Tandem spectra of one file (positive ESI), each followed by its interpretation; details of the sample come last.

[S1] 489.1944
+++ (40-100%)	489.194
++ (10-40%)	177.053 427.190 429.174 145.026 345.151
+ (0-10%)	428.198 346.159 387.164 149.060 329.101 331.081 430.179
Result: Likely formula C20H34O12 ([M+Na]+, ion C20H34NaO12+). Confidence 0.95. RT = 4.2 min.
Annotated peaks: 145.026 C7H6NaO2+; 149.060 C9H9O2+; 177.053 C10H9O3+; 387.164 C18H27O9+; 427.190 C19H32NaO9+ (CH2O3 lost); 489.194 C20H34NaO12+ precursor

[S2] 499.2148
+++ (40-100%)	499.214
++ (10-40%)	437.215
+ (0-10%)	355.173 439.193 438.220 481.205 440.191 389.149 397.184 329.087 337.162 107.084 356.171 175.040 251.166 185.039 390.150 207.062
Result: Likely formula C22H36O11 ([M+Na]+, ion C22H36NaO11+). Confidence 0.99. RT = 4.4 min.
Annotated peaks: 107.084 C8H11+; 185.039 C6H10NaO5+; 329.087 C14H17O9+; 437.215 C21H34NaO8+ (CH2O3 lost); 481.205 C22H34NaO10+ (H2O lost); 499.214 C22H36NaO11+ precursor
Chance of each structure for C22H36O11 [M+Na]+: 0.21 CC(O)(CC(=O)O)CC(=O)OCC1OC(OC2CC3C(O)CC2(C)C3(C)C)C(O)C(O)C1O; 0.79 other

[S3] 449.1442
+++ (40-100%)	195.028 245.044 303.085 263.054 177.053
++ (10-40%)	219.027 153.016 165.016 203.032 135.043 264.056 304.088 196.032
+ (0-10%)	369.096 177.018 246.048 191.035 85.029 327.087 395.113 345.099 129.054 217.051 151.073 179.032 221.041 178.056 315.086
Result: Likely formula C22H24O10 ([M+H]+, ion C22H25O10+). Confidence 0.99. RT = 4.1 min.
Annotated peaks: 85.029 C4H5O2+; 129.054 C6H9O3+; 135.043 C8H7O2+; 153.016 C7H5O4+; 165.016 C8H5O4+; 177.018 C9H5O4+; 177.053 C10H9O3+; 179.032 C9H7O4+; 195.028 C9H7O5+; 203.032 C11H7O4+; 219.027 C11H7O5+; 221.041 C11H9O5+; 245.044 C13H9O5+; 263.054 C13H11O6+; 303.085 C16H15O6+; 315.086 C17H15O6+; 327.087 C18H15O6+; 369.096 C20H17O7+ (C2H8O3 lost); 395.113 C22H19O7+ (3 H2O lost)

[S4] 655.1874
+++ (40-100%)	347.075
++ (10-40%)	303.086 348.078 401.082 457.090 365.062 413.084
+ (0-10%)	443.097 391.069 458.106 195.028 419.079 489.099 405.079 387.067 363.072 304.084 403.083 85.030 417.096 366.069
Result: The ion is C29H35O17+. Confidence 0.99. RT = 4.1 min.
Annotated peaks: 195.028 C9H7O5+; 303.086 C16H15O6+; 347.075 C17H15O8+; 387.067 C19H15O9+; 391.069 C11H19O15+; 401.082 C20H17O9+; 403.083 C16H19O12+; 405.079 C19H17O10+; 413.084 C21H17O9+; 419.079 C16H19O13+; 457.090 C19H21O13+; 489.099 C23H21O12+

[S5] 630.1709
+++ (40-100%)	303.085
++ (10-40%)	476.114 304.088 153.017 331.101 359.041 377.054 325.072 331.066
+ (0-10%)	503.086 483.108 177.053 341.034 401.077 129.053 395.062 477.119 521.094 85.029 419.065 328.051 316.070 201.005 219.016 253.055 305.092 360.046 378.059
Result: Unknown. RT = 4.1 min

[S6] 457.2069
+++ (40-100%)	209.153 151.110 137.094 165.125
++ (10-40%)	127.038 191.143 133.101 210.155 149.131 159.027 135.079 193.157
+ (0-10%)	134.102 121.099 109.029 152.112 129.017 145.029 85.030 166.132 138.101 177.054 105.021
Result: The ion is C22H33O10+. Confidence 0.99. RT = 4.2 min.
Annotated peaks: 121.099 C9H13+; 127.038 C6H7O3+; 129.017 C5H5O4+; 133.101 C10H13+; 135.079 C9H11O+; 137.094 C9H13O+; 145.029 C9H5O2+; 149.131 C11H17+; 151.110 C10H15O+; 159.027 C6H7O5+; 165.125 C11H17O+; 177.054 C10H9O3+; 191.143 C13H19O+; 193.157 C13H21O+; 209.153 C13H21O2+

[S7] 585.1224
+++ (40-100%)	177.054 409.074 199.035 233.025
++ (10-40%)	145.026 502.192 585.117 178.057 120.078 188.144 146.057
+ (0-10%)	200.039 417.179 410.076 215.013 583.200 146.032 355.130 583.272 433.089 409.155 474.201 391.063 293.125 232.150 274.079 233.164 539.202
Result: Likely formula C26H26O14 ([M+Na]+, ion C26H26NaO14+). Confidence 0.96. RT = 4.2 min.
Annotated peaks: 177.054 C10H9O3+; 199.035 C10H8NaO3+; 585.117 C26H26NaO14+ precursor
Chance of each structure for C26H26O14 [M+Na]+: 0.24 COc1cc(C=CC(=O)OC(C(=O)O)C(O)C(OC(=O)C=Cc2ccc(O)c(OC)c2)C(O)C(=O)O)ccc1O; 0.14 COc1cc(C=CC(=O)OC(C(=O)O)C(O)C(O)C(OC(=O)C=Cc2ccc(O)c(OC)c2)C(=O)O)ccc1O (in silico); 0.62 other

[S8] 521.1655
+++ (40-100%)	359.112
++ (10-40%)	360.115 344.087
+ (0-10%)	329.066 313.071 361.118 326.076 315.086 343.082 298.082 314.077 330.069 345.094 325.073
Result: Likely formula C25H28O12 ([M+H]+, ion C25H29O12+). Confidence 0.97. RT = 4.3 min.
Annotated peaks: 313.071 C17H13O6+; 359.112 C19H19O7+

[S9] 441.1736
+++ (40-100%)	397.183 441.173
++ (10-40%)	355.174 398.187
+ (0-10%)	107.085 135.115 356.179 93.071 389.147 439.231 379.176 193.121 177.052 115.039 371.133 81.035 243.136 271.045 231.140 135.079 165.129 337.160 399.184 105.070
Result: Likely formula C19H30O10 ([M+Na]+, ion C19H30NaO10+). Confidence 0.90. RT = 4.4 min.
Annotated peaks: 107.085 C8H11+; 135.115 C10H15+; 355.174 C18H27O7+ (CH3NaO3 lost); 397.183 C18H30NaO8+ (CO2 lost); 441.173 C19H30NaO10+ precursor

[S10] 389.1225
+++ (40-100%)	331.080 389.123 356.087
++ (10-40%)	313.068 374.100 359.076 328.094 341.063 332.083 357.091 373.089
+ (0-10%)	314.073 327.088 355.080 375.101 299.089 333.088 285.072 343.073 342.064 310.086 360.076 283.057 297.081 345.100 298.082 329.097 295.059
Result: Tentative: Artemetin (C20H20O8, [M+H]+), COc1ccc(-c2oc3cc(OC)c(OC)c(O)c3c(=O)c2OC)cc1OC, or a close isomer. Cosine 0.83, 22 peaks. RT = 5.8 min.
Annotated peaks: 283.057 C16H11O5+; 285.072 C16H13O5+; 295.059 C17H11O5+ (C3H10O3 lost); 299.089 C17H15O5+ (C3H6O3 lost); 313.068 C17H13O6+ (C3H8O2 lost); 331.080 C17H15O7+ (C3H6O lost); 341.063 C18H13O7+ (C2H8O lost); 355.080 C19H15O7+ (CH6O lost); 359.076 C18H15O8+ (C2H6 lost); 373.089 C19H17O8+ (CH4 lost); 389.123 C20H21O8+ precursor

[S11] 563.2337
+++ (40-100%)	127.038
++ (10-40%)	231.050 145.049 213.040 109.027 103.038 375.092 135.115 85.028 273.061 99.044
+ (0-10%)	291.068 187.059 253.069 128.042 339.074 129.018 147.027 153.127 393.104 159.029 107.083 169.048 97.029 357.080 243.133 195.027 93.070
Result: Likely formula C25H38O14 ([M+H]+, ion C25H39O14+). Confidence 0.95. RT = 4.7 min.
Annotated peaks: 85.028 C4H5O2+; 97.029 C5H5O2+; 99.044 C5H7O2+; 103.038 C4H7O3+; 107.083 C8H11+; 109.027 C6H5O2+; 127.038 C6H7O3+; 129.018 C5H5O4+; 135.115 C10H15+; 145.049 C6H9O4+; 147.027 C5H7O5+; 153.127 C10H17O+; 159.029 C6H7O5+; 169.048 C8H9O4+; 187.059 C8H11O5+; 213.040 C9H9O6+; 231.050 C9H11O7+; 253.069 C12H13O6+; 273.061 C11H13O8+; 291.068 C11H15O9+; 339.074 C8H19O14+; 375.092 C15H19O11+

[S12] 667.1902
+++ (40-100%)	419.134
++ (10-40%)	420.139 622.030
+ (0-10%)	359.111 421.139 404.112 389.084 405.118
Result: Likely formula C30H34O17 ([M+H]+, ion C30H35O17+). Confidence 0.96. RT = 5.0 min.
Annotated peaks: 359.111 C19H19O7+; 389.084 C19H17O9+

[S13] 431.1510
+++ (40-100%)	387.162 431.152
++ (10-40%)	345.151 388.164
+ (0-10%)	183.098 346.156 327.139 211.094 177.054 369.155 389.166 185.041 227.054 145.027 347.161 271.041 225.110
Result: Likely formula C17H28O11 ([M+Na]+, ion C17H28NaO11+). Confidence 0.97. RT = 4.1 min.
Annotated peaks: 183.098 C8H16NaO3+; 387.162 C16H28NaO9+ (CO2 lost); 431.152 C17H28NaO11+ precursor

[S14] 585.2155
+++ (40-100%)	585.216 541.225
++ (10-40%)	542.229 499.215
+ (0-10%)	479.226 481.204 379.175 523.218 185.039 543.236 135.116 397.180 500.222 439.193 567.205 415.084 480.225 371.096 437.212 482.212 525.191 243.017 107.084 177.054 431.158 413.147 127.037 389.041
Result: Likely formula C25H38O14 ([M+Na]+, ion C25H38NaO14+). Confidence 0.97. RT = 4.6 min.
Annotated peaks: 135.116 C10H15+; 185.039 C6H10NaO5+; 379.175 C20H27O7+; 479.226 C23H36NaO9+; 541.225 C24H38NaO12+ (CO2 lost); 567.205 C25H36NaO13+ (H2O lost); 585.216 C25H38NaO14+ precursor

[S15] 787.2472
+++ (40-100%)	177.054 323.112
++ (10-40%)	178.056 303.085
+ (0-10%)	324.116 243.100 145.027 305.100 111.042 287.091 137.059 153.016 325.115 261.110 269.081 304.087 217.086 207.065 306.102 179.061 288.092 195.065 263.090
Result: The ion is C38H43O18+. Likely class: Flavonoids. Confidence 0.98. RT = 4.9 min.
Annotated peaks: 111.042 C6H7O2+; 145.027 C9H5O2+; 177.054 C10H9O3+; 243.100 C15H15O3+; 303.085 C16H15O6+; 305.100 C16H17O6+; 323.112 C16H19O7+

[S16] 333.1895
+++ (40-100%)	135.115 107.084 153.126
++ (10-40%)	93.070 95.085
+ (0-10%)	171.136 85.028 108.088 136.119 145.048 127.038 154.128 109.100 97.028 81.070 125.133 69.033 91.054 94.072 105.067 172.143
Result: Likely formula C16H28O7 ([M+H]+, ion C16H29O7+). Confidence 0.89. RT = 4.0 min.
Annotated peaks: 85.028 C4H5O2+; 93.070 C7H9+; 95.085 C7H11+; 107.084 C8H11+; 135.115 C10H15+; 145.048 C6H9O4+; 153.126 C10H17O+; 171.136 C10H19O2+

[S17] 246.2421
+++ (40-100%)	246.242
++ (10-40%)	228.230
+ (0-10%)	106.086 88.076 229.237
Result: The ion is C14H32NO2+. Confidence 0.99. RT = 5.1 min.
Annotated peaks: 88.076 C4H10NO+; 106.086 C4H12NO2+; 228.230 C14H30NO+ (H2O lost); 246.242 C14H32NO2+ precursor
Chance of each structure: 0.30 Myristic acid, CCCCCCCCCCCCCC(=O)O as [M+NH4]+; 0.05 2-[decyl(2-hydroxyethyl)amino]ethanol, CCCCCCCCCCN(CCO)CCO as [M+H]+; 0.65 other

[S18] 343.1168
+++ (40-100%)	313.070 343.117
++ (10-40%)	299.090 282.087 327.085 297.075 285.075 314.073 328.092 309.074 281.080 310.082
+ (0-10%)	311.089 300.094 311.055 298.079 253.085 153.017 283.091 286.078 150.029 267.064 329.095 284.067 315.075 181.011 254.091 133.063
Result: [M+H]+, C19H18O6, COc1ccc(-c2cc(=O)c3c(OC)c(OC)c(OC)cc3o2)cc1, Scutellarein tetramethyl ether [level 2]. RT = 5.8 min.
Annotated peaks: 133.063 C9H9O+; 153.017 C7H5O4+; 181.011 C8H5O5+; 253.085 C16H13O3+ (C3H6O3 lost); 267.064 C16H11O4+ (C3H8O2 lost); 281.080 C17H13O4+ (C2H6O2 lost); 285.075 C16H13O5+ (C3H6O lost); 297.075 C17H13O5+ (C2H6O lost); 299.090 C17H15O5+ (C2H4O lost); 309.074 C18H13O5+ (CH6O lost); 311.089 C18H15O5+ (CH4O lost); 313.070 C17H13O6+ (C2H6 lost); 327.085 C18H15O6+ (CH4 lost); 343.117 C19H19O6+ precursor

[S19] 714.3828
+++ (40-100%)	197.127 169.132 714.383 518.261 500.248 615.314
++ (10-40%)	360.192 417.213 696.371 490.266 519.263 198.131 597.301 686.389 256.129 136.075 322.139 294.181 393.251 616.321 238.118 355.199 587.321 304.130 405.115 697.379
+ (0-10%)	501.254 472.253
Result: Likely formula C35H51N7O9 ([M+H]+, ion C35H52N7O9+). Likely class: Carboxylic acids and derivatives. Confidence 0.98. RT = 4.6 min.
Annotated peaks: 136.075 C8H10NO+; 169.132 C9H17N2O+; 197.127 C10H17N2O2+; 238.118 C11H16N3O3+; 355.199 C21H27N2O3+; 500.248 C25H34N5O6+; 615.314 C30H43N6O8+ (C5H9NO lost); 686.389 C34H52N7O8+ (CO lost); 696.371 C35H50N7O8+ (H2O lost); 714.383 C35H52N7O9+ precursor
Chance of each structure for C35H51N7O9 [M+H]+: 0.21 CC(C)C1NC(=O)C2CCCN2C(=O)C(C(C)C)NC(=O)C2CCCN2C(=O)C(C(C)O)NC(=O)CNC(=O)C(Cc2ccc(O)cc2)NC1=O (in silico); 0.79 other

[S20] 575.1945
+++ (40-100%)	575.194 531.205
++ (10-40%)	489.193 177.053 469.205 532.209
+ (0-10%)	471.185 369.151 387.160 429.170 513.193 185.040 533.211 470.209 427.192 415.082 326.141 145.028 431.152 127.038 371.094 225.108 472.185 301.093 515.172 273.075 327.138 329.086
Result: Likely formula C23H36O15 ([M+Na]+, ion C23H36NaO15+). Confidence 0.97. RT = 4.4 min.
Annotated peaks: 145.028 C9H5O2+; 177.053 C10H9O3+; 185.040 C6H10NaO5+; 415.082 C15H20NaO12+; 469.205 C21H34NaO10+; 513.193 C22H34NaO12+ (CH2O3 lost); 531.205 C22H36NaO13+ (CO2 lost); 575.194 C23H36NaO15+ precursor

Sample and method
Source given for the study: food metagenome
Acquired on: maXis
Sample: material: Orange_raw
Project: Qemistree Food data set with inputs
